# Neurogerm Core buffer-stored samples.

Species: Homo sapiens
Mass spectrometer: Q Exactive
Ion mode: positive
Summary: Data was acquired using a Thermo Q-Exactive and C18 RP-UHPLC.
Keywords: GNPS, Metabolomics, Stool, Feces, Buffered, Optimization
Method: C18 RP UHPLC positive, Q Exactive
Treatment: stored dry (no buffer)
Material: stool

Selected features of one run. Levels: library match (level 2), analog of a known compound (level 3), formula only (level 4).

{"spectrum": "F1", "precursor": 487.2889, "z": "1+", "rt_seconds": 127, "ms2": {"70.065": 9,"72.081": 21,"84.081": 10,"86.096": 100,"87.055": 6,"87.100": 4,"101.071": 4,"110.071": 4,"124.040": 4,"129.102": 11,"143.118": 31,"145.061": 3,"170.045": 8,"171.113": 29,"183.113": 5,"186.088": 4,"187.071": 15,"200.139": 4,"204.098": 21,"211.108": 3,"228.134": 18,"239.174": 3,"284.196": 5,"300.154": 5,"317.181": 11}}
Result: Ion C21H39N6O7+, likely [M+H]+ of C21H38N6O7; structure open.
Peaks:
- 70.065 = C4H8N+
- 72.081 = C4H10N+
- 84.081 = C5H10N+
- 86.096 = C5H12N+
- 87.055 = C3H7N2O+
- 110.071 = C5H8N3+
- 129.102 = C6H13N2O+
- 143.118 = C7H15N2O+
- 170.045 = C7H8NO4+
- 171.113 = C8H15N2O2+
- 183.113 = C9H15N2O2+
- 186.088 = C7H12N3O3+
- 187.071 = C7H11N2O4+
- 204.098 = C7H14N3O4+
- 228.134 = C10H18N3O3+
- 317.181 = C13H25N4O5+

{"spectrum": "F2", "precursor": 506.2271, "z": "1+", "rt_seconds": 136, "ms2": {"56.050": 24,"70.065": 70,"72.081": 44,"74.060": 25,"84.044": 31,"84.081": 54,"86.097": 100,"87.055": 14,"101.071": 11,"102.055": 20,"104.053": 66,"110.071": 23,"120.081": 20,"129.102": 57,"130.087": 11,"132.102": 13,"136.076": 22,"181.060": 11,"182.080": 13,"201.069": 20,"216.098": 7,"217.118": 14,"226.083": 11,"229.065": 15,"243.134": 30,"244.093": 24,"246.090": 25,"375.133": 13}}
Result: Ion C20H36N5O8S+, likely [M+H]+ of C20H35N5O8S; structure open. Class: Polypeptides.
Peaks:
- 56.050 = C3H6N+
- 70.065 = C4H8N+
- 72.081 = C4H10N+
- 74.060 = C3H8NO+
- 84.044 = C4H6NO+
- 84.081 = C5H10N+
- 86.097 = C5H12N+
- 87.055 = C3H7N2O+
- 101.071 = C4H9N2O+
- 102.055 = C4H8NO2+
- 104.053 = C4H10NS+
- 110.071 = C5H8N3+
- 120.081 = C8H10N+
- 129.102 = C6H13N2O+
- 130.087 = C6H12NO2+
- 132.102 = C6H14NO2+
- 136.076 = C8H10NO+
- 181.060 = C8H9N2O3+
- 182.080 = C9H12NO3+
- 201.069 = C8H13N2O2S+
- 216.098 = C8H14N3O4+
- 217.118 = C9H17N2O4+
- 226.083 = C11H14O5+•
- 243.134 = C11H19N2O4+
- 244.093 = C9H14N3O5+
- 375.133 = C14H23N4O6S+
Structure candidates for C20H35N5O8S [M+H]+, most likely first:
- CCC(C)C(NC(=O)C(CCC(=O)O)NC(=O)C(CC(N)=O)NC(=O)C(N)CCSC)C(=O)O (in silico), p=0.09
- CSCCC(N)C(=O)NC(CC(N)=O)C(=O)NC(CCC(=O)O)C(=O)NC(CC(C)C)C(=O)O (in silico), p=0.06
- none of these, p=0.85

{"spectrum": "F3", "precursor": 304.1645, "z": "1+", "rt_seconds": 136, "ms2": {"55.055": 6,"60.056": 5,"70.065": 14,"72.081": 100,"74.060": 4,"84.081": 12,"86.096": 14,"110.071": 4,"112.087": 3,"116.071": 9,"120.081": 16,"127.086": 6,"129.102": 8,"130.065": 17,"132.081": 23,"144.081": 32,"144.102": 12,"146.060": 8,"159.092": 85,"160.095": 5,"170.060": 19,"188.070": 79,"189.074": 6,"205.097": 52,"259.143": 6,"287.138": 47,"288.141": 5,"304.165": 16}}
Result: Level 3: C16H21N3O3 | [M+H]+ | Val-trp or isomer | CC(C)C(N)C(=O)NC(Cc1c[nH]c2ccccc12)C(=O)O. (Carboxylic acids and derivatives).
Peaks:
- 55.055 = C4H7+
- 70.065 = C4H8N+
- 72.081 = C4H10N+
- 74.060 = C3H8NO+
- 84.081 = C5H10N+
- 86.096 = C5H12N+
- 110.071 = C5H8N3+
- 116.071 = C5H10NO2+
- 120.081 = C8H10N+
- 127.086 = C6H11N2O+
- 129.102 = C6H13N2O+
- 130.065 = C9H8N+
- 132.081 = C9H10N+
- 144.081 = C10H10N+
- 144.102 = C7H14NO2+
- 146.060 = C9H8NO+
- 159.092 = C10H11N2+
- 170.060 = C11H8NO+
- 188.070 = C11H10NO2+
- 205.097 = C11H13N2O2+ (loss of C5H9NO)
- 287.138 = C16H19N2O3+ (loss of NH3)
- 304.165 = C16H22N3O3+ precursor

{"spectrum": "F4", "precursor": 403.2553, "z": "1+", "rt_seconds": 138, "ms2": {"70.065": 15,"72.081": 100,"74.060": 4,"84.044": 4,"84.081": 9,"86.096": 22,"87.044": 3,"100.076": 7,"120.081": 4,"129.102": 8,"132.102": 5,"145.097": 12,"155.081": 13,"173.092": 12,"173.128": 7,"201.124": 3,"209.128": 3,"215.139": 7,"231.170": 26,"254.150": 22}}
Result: Ion C18H35N4O6+, likely [M+H]+ of C18H34N4O6; structure open.
Peaks:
- 70.065 = C4H8N+
- 72.081 = C4H10N+
- 84.044 = C4H6NO+
- 84.081 = C5H10N+
- 86.096 = C5H12N+
- 100.076 = C5H10NO+
- 120.081 = C8H10N+
- 129.102 = C6H13N2O+
- 132.102 = C6H14NO2+
- 145.097 = C6H13N2O2+
- 155.081 = C7H11N2O2+
- 173.092 = C7H13N2O3+
- 173.128 = C8H17N2O2+
- 215.139 = C10H19N2O3+
- 231.170 = C11H23N2O3+
- 254.150 = C12H20N3O3+
Structure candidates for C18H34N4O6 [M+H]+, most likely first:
- CC(C)CC(NC(=O)C(NC(=O)C(NC(=O)C(C)N)C(C)O)C(C)C)C(=O)O (in silico), p=0.11
- none of these, p=0.89

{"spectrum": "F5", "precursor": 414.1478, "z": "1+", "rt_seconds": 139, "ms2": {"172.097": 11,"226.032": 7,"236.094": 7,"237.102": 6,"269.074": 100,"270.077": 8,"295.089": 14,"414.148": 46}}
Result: Ion C21H24N3O4S+, likely [M+H]+ of C21H23N3O4S; structure open. Class: Benzothiazepines.
Peaks:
- 172.097 = C8H14NO3+
- 226.032 = C13H8NOS+
- 237.102 = C15H13N2O+
- 269.074 = C15H13N2OS+
- 295.089 = C17H15N2OS+
- 414.148 = C21H24N3O4S+ precursor
Structure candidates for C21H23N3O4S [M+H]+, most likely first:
- O=C(O)COCCN1CCN(C2=Nc3ccc(O)cc3Sc3ccccc32)CC1 (in silico), p=0.17
- none of these, p=0.83

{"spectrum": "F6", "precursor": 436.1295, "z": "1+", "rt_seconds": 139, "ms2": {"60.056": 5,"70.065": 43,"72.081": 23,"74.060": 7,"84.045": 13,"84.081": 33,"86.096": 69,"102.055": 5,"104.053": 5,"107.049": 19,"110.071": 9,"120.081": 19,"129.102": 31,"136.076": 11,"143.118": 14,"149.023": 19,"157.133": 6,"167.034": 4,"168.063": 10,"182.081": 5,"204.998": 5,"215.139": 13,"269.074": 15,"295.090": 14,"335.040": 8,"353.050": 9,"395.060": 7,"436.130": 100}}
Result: Ion C21H23N3NaO4S+, likely [M+Na]+ of C21H23N3O4S; structure open. Class: Benzothiazepines. This ion alone may not settle the call.
Peaks:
- 70.065 = C4H8N+
- 72.081 = C4H10N+
- 74.060 = C3H8NO+
- 84.045 = C4H6NO+
- 84.081 = C5H10N+
- 86.096 = C5H12N+
- 102.055 = C4H8NO2+
- 104.053 = C4H10NS+
- 107.049 = C7H7O+
- 110.071 = C5H8N3+
- 120.081 = C8H10N+
- 129.102 = C6H13N2O+
- 136.076 = C8H10NO+
- 143.118 = C7H15N2O+
- 149.023 = C8H5O3+
- 157.133 = C8H17N2O+
- 167.034 = C8H7O4+
- 168.063 = C6H11NNaO3+
- 182.081 = C9H12NO3+
- 269.074 = C15H13N2OS+
- 295.090 = C17H15N2OS+
- 436.130 = C21H23N3NaO4S+ precursor

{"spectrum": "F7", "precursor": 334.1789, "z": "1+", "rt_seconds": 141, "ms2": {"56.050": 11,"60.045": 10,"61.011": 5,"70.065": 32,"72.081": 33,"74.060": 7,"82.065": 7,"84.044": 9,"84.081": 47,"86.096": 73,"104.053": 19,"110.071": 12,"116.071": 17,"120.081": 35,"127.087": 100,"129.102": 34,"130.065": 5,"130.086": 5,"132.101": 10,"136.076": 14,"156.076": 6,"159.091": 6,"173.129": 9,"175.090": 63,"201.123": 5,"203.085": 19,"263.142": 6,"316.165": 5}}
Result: Ion C14H28N3O4S+, likely [M+H]+ of C14H27N3O4S; structure open. Class: Carboxylic acids and derivatives.
Peaks:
- 56.050 = C3H6N+
- 60.045 = C2H6NO+
- 61.011 = C2H5S+
- 70.065 = C4H8N+
- 72.081 = C4H10N+
- 74.060 = C3H8NO+
- 82.065 = C5H8N+
- 84.044 = C4H6NO+
- 84.081 = C5H10N+
- 86.096 = C5H12N+
- 104.053 = C4H10NS+
- 110.071 = C5H8N3+
- 116.071 = C5H10NO2+
- 120.081 = C8H10N+
- 127.087 = C6H11N2O+
- 129.102 = C6H13N2O+
- 130.065 = C9H8N+
- 130.086 = C6H12NO2+
- 132.101 = C6H14NO2+
- 136.076 = C8H10NO+
- 156.076 = C6H10N3O2+
- 159.091 = C10H11N2+
- 173.129 = C8H17N2O2+
- 175.090 = C7H15N2OS+
- 201.123 = C9H17N2O3+
- 203.085 = C8H15N2O2S+
- 263.142 = C11H23N2O3S+ (loss of C3H5NO)
Structure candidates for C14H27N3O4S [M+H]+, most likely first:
- Ala-Met-Ile, CCC(C)C(NC(=O)C(CCSC)NC(=O)C(C)N)C(=O)O, p=0.25
- none of these, p=0.75

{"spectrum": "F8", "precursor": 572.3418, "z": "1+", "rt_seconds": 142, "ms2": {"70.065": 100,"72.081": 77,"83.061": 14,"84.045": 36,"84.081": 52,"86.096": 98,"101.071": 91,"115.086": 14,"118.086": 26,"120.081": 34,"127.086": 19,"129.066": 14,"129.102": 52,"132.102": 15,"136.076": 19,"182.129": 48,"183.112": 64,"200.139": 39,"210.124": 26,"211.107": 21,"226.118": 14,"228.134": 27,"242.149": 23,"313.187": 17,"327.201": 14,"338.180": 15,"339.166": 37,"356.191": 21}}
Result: Ion C25H46N7O8+, likely [M+H]+ of C25H45N7O8; structure open.
Peaks:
- 70.065 = C4H8N+
- 72.081 = C4H10N+
- 83.061 = C4H7N2+
- 84.045 = C4H6NO+
- 84.081 = C5H10N+
- 86.096 = C5H12N+
- 101.071 = C4H9N2O+
- 115.086 = C5H11N2O+
- 118.086 = C5H12NO2+
- 120.081 = C8H10N+
- 127.086 = C6H11N2O+
- 129.066 = C5H9N2O2+
- 129.102 = C6H13N2O+
- 132.102 = C6H14NO2+
- 136.076 = C8H10NO+
- 182.129 = C9H16N3O+
- 183.112 = C9H15N2O2+
- 200.139 = C9H18N3O2+
- 210.124 = C10H16N3O2+
- 211.107 = C10H15N2O3+
- 226.118 = C10H16N3O3+
- 228.134 = C10H18N3O3+
- 338.180 = C14H28NO8+
- 339.166 = C15H23N4O5+
